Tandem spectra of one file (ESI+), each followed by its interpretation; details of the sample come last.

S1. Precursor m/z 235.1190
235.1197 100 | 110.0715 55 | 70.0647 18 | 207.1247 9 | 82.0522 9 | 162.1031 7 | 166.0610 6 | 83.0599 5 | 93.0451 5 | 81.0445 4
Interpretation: Putatively Cyclo(his-pro) (C11H14N4O2, [M+H]+): O=C1NC(Cc2cnc[nH]2)C(=O)N2CCCC12. RT = 107 s.
Peak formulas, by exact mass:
  m/z 70.0647 C4H8N+
  m/z 81.0445 C4H5N2+
  m/z 83.0599 C4H7N2+
  m/z 93.0451 C5H5N2+
  m/z 110.0715 C5H8N3+
  m/z 162.1031 C9H12N3+ loss of C2H3NO2
  m/z 166.0610 C7H8N3O2+ loss of C4H7N
  m/z 207.1247 C10H15N4O+ loss of CO
  m/z 235.1197 C11H15N4O2+ precursor

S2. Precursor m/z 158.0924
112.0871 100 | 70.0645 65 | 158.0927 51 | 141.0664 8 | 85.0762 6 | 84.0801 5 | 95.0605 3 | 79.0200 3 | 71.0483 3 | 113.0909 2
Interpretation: Likely formula C6H11N3O2 ([M+H]+, ion C6H12N3O2+). Likely class: Carboxylic acids and derivatives. Estimated probability 0.98. RT = 107 s.
Peak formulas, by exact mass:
  m/z 70.0645 C4H8N+ loss of C2H4N2O2
  m/z 84.0801 C5H10N+ loss of CH2N2O2
  m/z 85.0762 C4H9N2+ loss of C2H3NO2
  m/z 112.0871 C5H10N3+ loss of CH2O2
  m/z 141.0664 C6H9N2O2+ loss of NH3
  m/z 158.0927 C6H12N3O2+ precursor
Candidates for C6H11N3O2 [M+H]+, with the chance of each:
  2-amino-5-(cyanoamino)pentanoic acid, N#CNCCCC(N)C(=O)O 0.30
  NC1=NCCCC(C(=O)O)N1 0.23
  2-amino-2-(propyliminomethylimino)acetic acid, CCCN=CN=C(N)C(=O)O 0.04
  none of these 0.43

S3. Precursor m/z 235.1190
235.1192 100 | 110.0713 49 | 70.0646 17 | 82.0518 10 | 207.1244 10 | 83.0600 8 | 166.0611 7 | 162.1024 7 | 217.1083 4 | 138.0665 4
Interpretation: [M+H]+ of Cyclo(his-pro) (C11H14N4O2); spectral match. O=C1NC(Cc2cnc[nH]2)C(=O)N2CCCC12. RT = 108 s.
Peak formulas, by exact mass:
  m/z 70.0646 C4H8N+
  m/z 83.0600 C4H7N2+
  m/z 110.0713 C5H8N3+
  m/z 138.0665 C6H8N3O+ loss of C5H7NO
  m/z 162.1024 C9H12N3+ loss of C2H3NO2
  m/z 166.0611 C7H8N3O2+ loss of C4H7N
  m/z 207.1244 C10H15N4O+ loss of CO
  m/z 217.1083 C11H13N4O+ loss of H2O
  m/z 235.1192 C11H15N4O2+ precursor

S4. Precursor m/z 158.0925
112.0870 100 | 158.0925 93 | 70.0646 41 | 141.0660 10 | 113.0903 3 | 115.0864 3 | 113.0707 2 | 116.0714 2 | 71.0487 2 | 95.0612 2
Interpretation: Likely formula C6H11N3O2 ([M+H]+, ion C6H12N3O2+). Estimated probability 0.98. RT = 109 s.
Peak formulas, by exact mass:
  m/z 70.0646 C4H8N+ loss of C2H4N2O2
  m/z 112.0870 C5H10N3+ loss of CH2O2
  m/z 141.0660 C6H9N2O2+ loss of NH3
  m/z 158.0925 C6H12N3O2+ precursor
Candidates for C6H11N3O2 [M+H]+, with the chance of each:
  2-amino-5-(cyanoamino)pentanoic acid, N#CNCCCC(N)C(=O)O 0.30
  NC1=NCCCC(C(=O)O)N1 0.23
  2-amino-2-(propyliminomethylimino)acetic acid, CCCN=CN=C(N)C(=O)O 0.04
  none of these 0.43

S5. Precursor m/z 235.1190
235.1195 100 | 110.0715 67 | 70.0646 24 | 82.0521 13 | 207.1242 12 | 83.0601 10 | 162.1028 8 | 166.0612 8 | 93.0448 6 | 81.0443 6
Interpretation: Level 2: Cyclo(his-pro) | C11H14N4O2 | [M+H]+ | O=C1NC(Cc2cnc[nH]2)C(=O)N2CCCC12. RT = 109 s.
Peak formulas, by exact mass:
  m/z 70.0646 C4H8N+
  m/z 81.0443 C4H5N2+
  m/z 83.0601 C4H7N2+
  m/z 93.0448 C5H5N2+
  m/z 110.0715 C5H8N3+
  m/z 162.1028 C9H12N3+ loss of C2H3NO2
  m/z 166.0612 C7H8N3O2+ loss of C4H7N
  m/z 207.1242 C10H15N4O+ loss of CO
  m/z 235.1195 C11H15N4O2+ precursor

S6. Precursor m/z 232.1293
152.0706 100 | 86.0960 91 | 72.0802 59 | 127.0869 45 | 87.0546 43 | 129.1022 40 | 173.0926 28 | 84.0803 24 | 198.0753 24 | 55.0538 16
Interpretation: Likely formula C9H17N3O4 ([M+H]+, ion C9H18N3O4+). Estimated probability 0.95. RT = 109 s.
Peak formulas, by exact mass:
  m/z 55.0538 C4H7+
  m/z 72.0802 C4H10N+
  m/z 84.0803 C5H10N+
  m/z 86.0960 C5H12N+
  m/z 87.0546 C3H7N2O+
  m/z 127.0869 C6H11N2O+
  m/z 129.1022 C6H13N2O+
  m/z 152.0706 C8H10NO2+ loss of CH8N2O2
  m/z 173.0926 C7H13N2O3+ loss of C2H5NO
Candidates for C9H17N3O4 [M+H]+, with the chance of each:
  Asn-Val, CC(C)C(NC(=O)C(N)CC(N)=O)C(=O)O 0.32
  none of these 0.68

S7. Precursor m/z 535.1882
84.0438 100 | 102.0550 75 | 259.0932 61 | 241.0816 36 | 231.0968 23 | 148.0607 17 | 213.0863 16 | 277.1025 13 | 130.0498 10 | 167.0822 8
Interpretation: Likely formula C20H30N4O13 ([M+H]+, ion C20H31N4O13+). Estimated probability 0.99. RT = 110 s.
Peak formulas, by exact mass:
  m/z 84.0438 C4H6NO+
  m/z 102.0550 C4H8NO2+
  m/z 130.0498 C5H8NO3+
  m/z 148.0607 C5H10NO4+
  m/z 167.0822 C8H11N2O2+
  m/z 213.0863 C9H13N2O4+
  m/z 231.0968 C9H15N2O5+
  m/z 241.0816 C10H13N2O5+
  m/z 259.0932 C10H15N2O6+
  m/z 277.1025 C10H17N2O7+
Candidates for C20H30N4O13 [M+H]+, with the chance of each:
  NC(CCC(=O)O)C(=O)NC(CCC(=O)O)C(=O)NC(CCC(=O)O)C(=O)NC(CCC(=O)O)C(=O)O (in silico) 0.12
  NC(CCC(=O)NC(CCC(=O)O)C(=O)NC(CCC(=O)NC(CCC(=O)O)C(=O)O)C(=O)O)C(=O)O 0.06
  NC(CCC(=O)O)C(=O)NC(CCC(=O)NC(CCC(=O)NC(CCC(=O)O)C(=O)O)C(=O)O)C(=O)O 0.03
  none of these 0.79

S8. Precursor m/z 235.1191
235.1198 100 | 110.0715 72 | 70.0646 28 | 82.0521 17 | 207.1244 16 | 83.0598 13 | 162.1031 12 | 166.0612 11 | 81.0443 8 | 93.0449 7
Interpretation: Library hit: Cyclo(his-pro); C11H14N4O2; [M+H]+; O=C1NC(Cc2cnc[nH]2)C(=O)N2CCCC12. RT = 110 s.
Peak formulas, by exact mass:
  m/z 70.0646 C4H8N+
  m/z 81.0443 C4H5N2+
  m/z 83.0598 C4H7N2+
  m/z 93.0449 C5H5N2+
  m/z 110.0715 C5H8N3+
  m/z 162.1031 C9H12N3+ loss of C2H3NO2
  m/z 166.0612 C7H8N3O2+ loss of C4H7N
  m/z 207.1244 C10H15N4O+ loss of CO
  m/z 235.1198 C11H15N4O2+ precursor

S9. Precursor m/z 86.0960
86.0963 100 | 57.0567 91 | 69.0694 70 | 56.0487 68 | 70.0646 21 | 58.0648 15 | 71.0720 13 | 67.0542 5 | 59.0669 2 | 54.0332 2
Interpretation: Likely formula C5H11N ([M+H]+, ion C5H12N+). Estimated probability 0.92. RT = 110 s.
Peak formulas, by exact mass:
  m/z 56.0487 C3H6N+ loss of C2H6
  m/z 58.0648 C3H8N+ loss of C2H4
  m/z 69.0694 C5H9+ loss of NH3
  m/z 70.0646 C4H8N+ loss of CH4
  m/z 86.0963 C5H12N+ precursor
Candidates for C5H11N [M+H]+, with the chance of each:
  pentan-2-imine, CCCC(C)=N 0.12
  2-methylbutan-1-imine, CCC(C)C=N 0.07
  none of these 0.81

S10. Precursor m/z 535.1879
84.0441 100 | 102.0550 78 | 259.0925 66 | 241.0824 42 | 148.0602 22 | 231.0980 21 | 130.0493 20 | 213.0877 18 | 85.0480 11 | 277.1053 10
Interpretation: Likely formula C20H30N4O13 ([M+H]+, ion C20H31N4O13+). Estimated probability 0.99. RT = 111 s.
Peak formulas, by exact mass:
  m/z 84.0441 C4H6NO+
  m/z 102.0550 C4H8NO2+
  m/z 130.0493 C5H8NO3+
  m/z 148.0602 C5H10NO4+
  m/z 213.0877 C9H13N2O4+
  m/z 231.0980 C9H15N2O5+
  m/z 241.0824 C10H13N2O5+
  m/z 259.0925 C10H15N2O6+
  m/z 277.1053 C13H15N3O4+•
Candidates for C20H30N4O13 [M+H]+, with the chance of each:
  NC(CCC(=O)O)C(=O)NC(CCC(=O)O)C(=O)NC(CCC(=O)O)C(=O)NC(CCC(=O)O)C(=O)O (in silico) 0.12
  NC(CCC(=O)NC(CCC(=O)O)C(=O)NC(CCC(=O)NC(CCC(=O)O)C(=O)O)C(=O)O)C(=O)O 0.06
  NC(CCC(=O)O)C(=O)NC(CCC(=O)NC(CCC(=O)NC(CCC(=O)O)C(=O)O)C(=O)O)C(=O)O 0.03
  none of these 0.79

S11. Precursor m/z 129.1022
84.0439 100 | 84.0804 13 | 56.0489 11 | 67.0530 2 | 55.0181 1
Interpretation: The ion is C6H13N2O+. Possibly formed in the source. Estimated probability 1.00. RT = 111 s.
Peak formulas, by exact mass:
  m/z 56.0489 C3H6N+ loss of C3H7NO
  m/z 84.0439 C4H6NO+ loss of C2H7N
  m/z 84.0804 C5H10N+ loss of CH3NO

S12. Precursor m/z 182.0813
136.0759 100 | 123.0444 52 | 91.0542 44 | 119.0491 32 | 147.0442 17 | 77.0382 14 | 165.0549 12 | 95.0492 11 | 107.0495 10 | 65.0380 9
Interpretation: [M+H]+, C9H11NO3, O=C(O)C(N)Cc1ccc(O)cc1, Tyrosine [level 2] Stereochemistry is not determined. RT = 111 s.
Peak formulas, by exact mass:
  m/z 65.0380 C5H5+
  m/z 77.0382 C6H5+ phenyl
  m/z 91.0542 C7H7+ benzyl/tropylium
  m/z 95.0492 C6H7O+ (*c1ccc(O)cc1)
  m/z 107.0495 C7H7O+ hydroxybenzyl
  m/z 119.0491 C8H7O+ loss of CH5NO2
  m/z 123.0444 C7H7O2+ loss of C2H5NO
  m/z 136.0759 C8H10NO+ tyrosine immonium
  m/z 147.0442 C9H7O2+ loss of H2O + NH3
  m/z 165.0549 C9H9O3+ loss of NH3

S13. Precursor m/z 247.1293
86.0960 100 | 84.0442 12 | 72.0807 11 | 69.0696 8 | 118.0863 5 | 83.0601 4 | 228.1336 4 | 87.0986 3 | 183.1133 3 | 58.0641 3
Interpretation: Likely formula C10H18N2O5 ([M+H]+, ion C10H19N2O5+). Estimated probability 0.96. RT = 112 s.
Peak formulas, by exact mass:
  m/z 69.0696 C5H9+
  m/z 72.0807 C4H10N+
  m/z 83.0601 C4H7N2+
  m/z 84.0442 C4H6NO+
  m/z 86.0960 C5H12N+
  m/z 118.0863 C5H12NO2+
Candidates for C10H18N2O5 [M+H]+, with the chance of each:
  Ile-Asp, CCC(C)C(N)C(=O)NC(CC(=O)O)C(=O)O 0.14
  Leu-Asp, CC(C)CC(N)C(=O)NC(CC(=O)O)C(=O)O 0.12
  Asp-Ile, CCC(C)C(NC(=O)C(N)CC(=O)O)C(=O)O 0.03
  none of these 0.71

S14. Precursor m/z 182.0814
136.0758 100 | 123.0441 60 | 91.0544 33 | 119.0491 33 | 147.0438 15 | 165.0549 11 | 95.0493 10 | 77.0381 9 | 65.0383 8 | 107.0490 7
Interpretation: Putatively Tyrosine (C9H11NO3, [M+H]+): NC(Cc1ccc(O)cc1)C(=O)O Stereochemistry is not determined. RT = 112 s.
Peak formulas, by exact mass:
  m/z 65.0383 C5H5+
  m/z 77.0381 C6H5+
  m/z 91.0544 C7H7+ loss of C2H5NO3
  m/z 95.0493 C6H7O+ loss of C3H5NO2
  m/z 107.0490 C7H7O+ loss of C2H5NO2
  m/z 119.0491 C8H7O+ loss of CH5NO2
  m/z 123.0441 C7H7O2+ loss of C2H5NO
  m/z 136.0758 C8H10NO+ loss of CH2O2
  m/z 147.0438 C9H7O2+ loss of H2O + NH3
  m/z 165.0549 C9H9O3+ loss of NH3

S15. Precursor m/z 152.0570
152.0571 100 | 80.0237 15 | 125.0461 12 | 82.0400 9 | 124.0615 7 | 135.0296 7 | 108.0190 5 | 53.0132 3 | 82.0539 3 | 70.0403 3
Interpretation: The ion is C5H6N5O+. Estimated probability 1.00. RT = 113 s.
Peak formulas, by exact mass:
  m/z 53.0132 C2HN2+ loss of C3H5N3O
  m/z 80.0237 C3H2N3+ loss of C2H4N2O
  m/z 82.0400 C3H4N3+ loss of C2H2N2O
  m/z 108.0190 C4H2N3O+ loss of CH4N2
  m/z 125.0461 C4H5N4O+ loss of HCN
  m/z 135.0296 C5H3N4O+ loss of NH3
  m/z 152.0571 C5H6N5O+ precursor

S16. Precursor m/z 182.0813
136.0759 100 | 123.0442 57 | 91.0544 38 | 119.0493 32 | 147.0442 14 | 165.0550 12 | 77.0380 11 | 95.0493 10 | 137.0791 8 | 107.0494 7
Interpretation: Putatively Tyrosine (C9H11NO3, [M+H]+): NC(Cc1ccc(O)cc1)C(=O)O. RT = 113 s.
Peak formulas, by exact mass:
  m/z 77.0380 C6H5+
  m/z 91.0544 C7H7+ loss of C2H5NO3
  m/z 95.0493 C6H7O+ loss of C3H5NO2
  m/z 107.0494 C7H7O+ loss of C2H5NO2
  m/z 119.0493 C8H7O+ loss of CH5NO2
  m/z 123.0442 C7H7O2+ loss of C2H5NO
  m/z 136.0759 C8H10NO+ loss of CH2O2
  m/z 147.0442 C9H7O2+ loss of H2O + NH3
  m/z 165.0550 C9H9O3+ loss of NH3

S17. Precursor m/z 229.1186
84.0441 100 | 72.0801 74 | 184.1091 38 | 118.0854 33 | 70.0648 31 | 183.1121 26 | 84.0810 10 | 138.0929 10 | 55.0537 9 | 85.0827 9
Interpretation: The ion is C10H17N2O4+. Estimated probability 1.00. RT = 113 s.
Peak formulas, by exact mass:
  m/z 55.0537 C4H7+
  m/z 70.0648 C4H8N+
  m/z 72.0801 C4H10N+
  m/z 84.0441 C4H6NO+
  m/z 84.0810 C5H10N+
  m/z 118.0854 C5H12NO2+
  m/z 183.1121 C9H15N2O2+ loss of CH2O2
Candidates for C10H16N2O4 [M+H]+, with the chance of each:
  Pyroglutamylvaline, CC(C)C(NC(=O)C1CCC(=O)N1)C(=O)O 0.29
  3-(3,6-dioxo-5-propan-2-ylpiperazin-2-yl)propanoic acid, CC(C)C1NC(=O)C(CCC(=O)O)NC1=O 0.07
  none of these 0.64

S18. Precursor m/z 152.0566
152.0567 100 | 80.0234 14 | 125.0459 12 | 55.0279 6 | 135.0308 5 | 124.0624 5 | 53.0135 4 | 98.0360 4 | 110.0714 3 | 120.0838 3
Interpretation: The ion is C5H6N5O+. Estimated probability 1.00. RT = 113 s.
Peak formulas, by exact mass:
  m/z 53.0135 C2HN2+ loss of C3H5N3O
  m/z 80.0234 C3H2N3+ loss of C2H4N2O
  m/z 125.0459 C4H5N4O+ loss of HCN
  m/z 135.0308 C5H3N4O+ loss of NH3
  m/z 152.0567 C5H6N5O+ precursor

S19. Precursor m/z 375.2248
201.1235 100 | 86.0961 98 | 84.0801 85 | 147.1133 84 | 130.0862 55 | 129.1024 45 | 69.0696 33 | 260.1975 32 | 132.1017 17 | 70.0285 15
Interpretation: Likely formula C16H30N4O6 ([M+H]+, ion C16H31N4O6+). Likely class: Polypeptides. Estimated probability 0.97. RT = 113 s.
Peak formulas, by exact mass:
  m/z 69.0696 C5H9+
  m/z 70.0285 C3H4NO+
  m/z 84.0801 C5H10N+
  m/z 86.0961 C5H12N+
  m/z 129.1024 C6H13N2O+
  m/z 130.0862 C6H12NO2+
  m/z 132.1017 C6H14NO2+
  m/z 147.1133 C6H15N2O2+
  m/z 201.1235 C9H17N2O3+
  m/z 260.1975 C12H26N3O3+
Candidates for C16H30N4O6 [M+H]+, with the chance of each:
  aspartylisoleucyllysine, CCC(C)C(NC(=O)C(N)CC(=O)O)C(=O)NC(CCCCN)C(=O)O 0.43
  none of these 0.57

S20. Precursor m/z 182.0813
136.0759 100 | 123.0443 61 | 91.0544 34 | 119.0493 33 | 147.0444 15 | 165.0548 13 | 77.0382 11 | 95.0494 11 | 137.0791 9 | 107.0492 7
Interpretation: Tyrosine, C9H11NO3, [M+H]+, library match (level 2). SMILES NC(Cc1ccc(O)cc1)C(=O)O. RT = 114 s.
Peak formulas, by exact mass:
  m/z 77.0382 C6H5+
  m/z 91.0544 C7H7+ loss of C2H5NO3
  m/z 95.0494 C6H7O+ loss of C3H5NO2
  m/z 107.0492 C7H7O+ loss of C2H5NO2
  m/z 119.0493 C8H7O+ loss of CH5NO2
  m/z 123.0443 C7H7O2+ loss of C2H5NO
  m/z 136.0759 C8H10NO+ loss of CH2O2
  m/z 147.0444 C9H7O2+ loss of H2O + NH3
  m/z 165.0548 C9H9O3+ loss of NH3

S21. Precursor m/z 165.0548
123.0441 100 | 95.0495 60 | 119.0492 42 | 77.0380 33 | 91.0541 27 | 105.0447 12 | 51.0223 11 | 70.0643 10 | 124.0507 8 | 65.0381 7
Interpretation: The ion is C9H9O3+. Estimated probability 1.00. RT = 114 s.
Peak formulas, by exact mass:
  m/z 51.0223 C4H3+
  m/z 65.0381 C5H5+
  m/z 77.0380 C6H5+ loss of C3H4O3
  m/z 91.0541 C7H7+ loss of C2H2O3
  m/z 95.0495 C6H7O+ loss of C3H2O2
  m/z 119.0492 C8H7O+ loss of CH2O2
  m/z 123.0441 C7H7O2+ loss of C2H2O

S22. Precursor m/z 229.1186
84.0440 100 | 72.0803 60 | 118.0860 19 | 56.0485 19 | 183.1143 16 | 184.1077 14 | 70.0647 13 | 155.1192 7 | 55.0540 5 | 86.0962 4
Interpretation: The ion is C10H17N2O4+. Likely class: Carboxylic acids and derivatives. Estimated probability 1.00. RT = 114 s.
Peak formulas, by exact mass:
  m/z 55.0540 C4H7+
  m/z 70.0647 C4H8N+
  m/z 72.0803 C4H10N+
  m/z 84.0440 C4H6NO+
  m/z 118.0860 C5H12NO2+
Candidates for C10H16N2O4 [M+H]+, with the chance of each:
  Pyroglutamylvaline, CC(C)C(NC(=O)C1CCC(=O)N1)C(=O)O 0.29
  3-(3,6-dioxo-5-propan-2-ylpiperazin-2-yl)propanoic acid, CC(C)C1NC(=O)C(CCC(=O)O)NC1=O 0.07
  none of these 0.64

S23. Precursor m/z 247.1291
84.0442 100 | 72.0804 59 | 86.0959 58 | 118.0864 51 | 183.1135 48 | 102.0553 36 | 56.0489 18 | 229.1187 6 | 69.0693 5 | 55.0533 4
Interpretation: The ion is C10H19N2O5+. Estimated probability 1.00. RT = 114 s.
Peak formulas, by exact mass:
  m/z 55.0533 C4H7+
  m/z 56.0489 C3H6N+
  m/z 69.0693 C5H9+
  m/z 72.0804 C4H10N+
  m/z 84.0442 C4H6NO+
  m/z 86.0959 C5H12N+
  m/z 102.0553 C4H8NO2+
  m/z 118.0864 C5H12NO2+
  m/z 183.1135 C9H15N2O2+ loss of CH2O2 + H2O
  m/z 229.1187 C10H17N2O4+ loss of H2O

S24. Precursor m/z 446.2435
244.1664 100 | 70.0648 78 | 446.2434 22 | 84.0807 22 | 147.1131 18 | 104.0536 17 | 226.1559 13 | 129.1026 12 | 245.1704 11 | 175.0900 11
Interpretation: Likely formula C19H35N5O5S ([M+H]+, ion C19H36N5O5S+). Estimated probability 0.99. RT = 114 s.
Peak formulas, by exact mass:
  m/z 70.0648 C4H8N+
  m/z 84.0807 C5H10N+
  m/z 104.0536 C4H10NS+
  m/z 129.1026 C6H13N2O+
  m/z 147.1131 C6H15N2O2+
  m/z 175.0900 C7H15N2OS+
  m/z 226.1559 C11H20N3O2+
  m/z 244.1664 C11H22N3O3+
  m/z 446.2434 C19H36N5O5S+ precursor
Candidates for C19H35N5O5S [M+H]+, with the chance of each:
  CSCCC(N)C(=O)NC(C)C(=O)N1CCCC1C(=O)NC(CCCCN)C(=O)O (in silico) 0.23
  none of these 0.77

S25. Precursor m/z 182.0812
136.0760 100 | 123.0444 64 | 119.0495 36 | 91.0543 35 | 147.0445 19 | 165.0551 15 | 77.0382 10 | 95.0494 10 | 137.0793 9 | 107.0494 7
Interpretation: Neutral formula C9H11NO3 ([M+H]+); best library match Tyrosine, SMILES NC(Cc1ccc(O)cc1)C(=O)O. RT = 114 s.
Peak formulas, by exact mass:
  m/z 77.0382 C6H5+
  m/z 91.0543 C7H7+ loss of C2H5NO3
  m/z 95.0494 C6H7O+ loss of C3H5NO2
  m/z 107.0494 C7H7O+ loss of C2H5NO2
  m/z 119.0495 C8H7O+ loss of CH5NO2
  m/z 123.0444 C7H7O2+ loss of C2H5NO
  m/z 136.0760 C8H10NO+ loss of CH2O2
  m/z 147.0445 C9H7O2+ loss of H2O + NH3
  m/z 165.0551 C9H9O3+ loss of NH3

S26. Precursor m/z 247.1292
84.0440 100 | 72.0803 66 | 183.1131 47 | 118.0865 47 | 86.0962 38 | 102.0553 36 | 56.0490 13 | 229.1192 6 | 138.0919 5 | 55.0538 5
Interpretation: The ion is C10H19N2O5+. Estimated probability 1.00. RT = 114 s.
Peak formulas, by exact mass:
  m/z 55.0538 C4H7+
  m/z 56.0490 C3H6N+
  m/z 72.0803 C4H10N+
  m/z 84.0440 C4H6NO+
  m/z 86.0962 C5H12N+
  m/z 102.0553 C4H8NO2+
  m/z 118.0865 C5H12NO2+
  m/z 138.0919 C8H12NO+
  m/z 183.1131 C9H15N2O2+ loss of CH2O2 + H2O
  m/z 229.1192 C10H17N2O4+ loss of H2O

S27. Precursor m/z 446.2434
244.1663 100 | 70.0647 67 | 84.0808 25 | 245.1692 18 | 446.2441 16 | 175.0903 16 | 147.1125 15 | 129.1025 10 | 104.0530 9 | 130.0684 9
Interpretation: Likely formula C19H35N5O5S ([M+H]+, ion C19H36N5O5S+). Estimated probability 0.99. RT = 114 s.
Peak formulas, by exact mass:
  m/z 70.0647 C4H8N+
  m/z 84.0808 C5H10N+
  m/z 104.0530 C4H10NS+
  m/z 129.1025 C6H13N2O+
  m/z 130.0684 C6H12NS+
  m/z 147.1125 C6H15N2O2+
  m/z 175.0903 C7H15N2OS+
  m/z 244.1663 C11H22N3O3+
  m/z 446.2441 C19H36N5O5S+ precursor
Candidates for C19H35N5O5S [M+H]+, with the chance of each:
  CSCCC(N)C(=O)NC(C)C(=O)N1CCCC1C(=O)NC(CCCCN)C(=O)O (in silico) 0.23
  none of these 0.77

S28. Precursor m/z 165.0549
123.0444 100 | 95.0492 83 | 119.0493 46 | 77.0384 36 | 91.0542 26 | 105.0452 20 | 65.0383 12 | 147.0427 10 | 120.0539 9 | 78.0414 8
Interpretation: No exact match. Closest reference: Tropic acid, O=C(O)C(CO)c1ccccc1 ([M+H-H2O]+ 149.0597), shifted by +15.9949 (+O). Ion formula C9H9O3+. The link is tentative. May be an in-source fragment of S25. RT = 115 s.
Peak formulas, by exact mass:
  m/z 77.0384 C6H5+ loss of C3H4O3
  m/z 91.0542 C7H7+ loss of C2H2O3
  m/z 95.0492 C6H7O+ loss of C3H2O2
  m/z 119.0493 C8H7O+ loss of CH2O2
  m/z 123.0444 C7H7O2+ loss of C2H2O

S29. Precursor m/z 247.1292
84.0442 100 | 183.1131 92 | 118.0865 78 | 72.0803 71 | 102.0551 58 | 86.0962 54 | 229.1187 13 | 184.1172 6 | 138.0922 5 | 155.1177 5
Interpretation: The ion is C10H19N2O5+. Estimated probability 1.00. RT = 115 s.
Peak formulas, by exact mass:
  m/z 72.0803 C4H10N+
  m/z 84.0442 C4H6NO+
  m/z 86.0962 C5H12N+
  m/z 102.0551 C4H8NO2+
  m/z 118.0865 C5H12NO2+
  m/z 138.0922 C8H12NO+
  m/z 155.1177 C8H15N2O+ loss of C2H4O4
  m/z 183.1131 C9H15N2O2+ loss of CH2O2 + H2O
  m/z 229.1187 C10H17N2O4+ loss of H2O

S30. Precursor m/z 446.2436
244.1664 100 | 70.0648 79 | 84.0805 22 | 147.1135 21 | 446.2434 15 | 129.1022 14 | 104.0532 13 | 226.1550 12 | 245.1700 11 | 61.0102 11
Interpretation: Likely formula C19H35N5O5S ([M+H]+, ion C19H36N5O5S+). Likely class: Polypeptides. Estimated probability 0.99. RT = 115 s.
Peak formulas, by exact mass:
  m/z 61.0102 C2H5S+
  m/z 70.0648 C4H8N+
  m/z 84.0805 C5H10N+
  m/z 104.0532 C4H10NS+
  m/z 129.1022 C6H13N2O+
  m/z 147.1135 C6H15N2O2+
  m/z 226.1550 C11H20N3O2+
  m/z 244.1664 C11H22N3O3+
  m/z 446.2434 C19H36N5O5S+ precursor
Candidates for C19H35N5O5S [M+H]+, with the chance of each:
  CSCCC(N)C(=O)NC(C)C(=O)N1CCCC1C(=O)NC(CCCCN)C(=O)O (in silico) 0.23
  none of these 0.77

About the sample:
Organism or sample type: Pseudomonas aeruginosa
MS platform: timsTOF Pro
Preparation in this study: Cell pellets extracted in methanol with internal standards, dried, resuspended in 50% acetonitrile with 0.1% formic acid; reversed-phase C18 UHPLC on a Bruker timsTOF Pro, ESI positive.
Time: grown to OD600 about 2
Material: bacterial cell pellet
Medium: LB medium
Method: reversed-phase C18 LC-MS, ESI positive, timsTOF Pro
Extract: methanol
Strain: isolate F2030
Study: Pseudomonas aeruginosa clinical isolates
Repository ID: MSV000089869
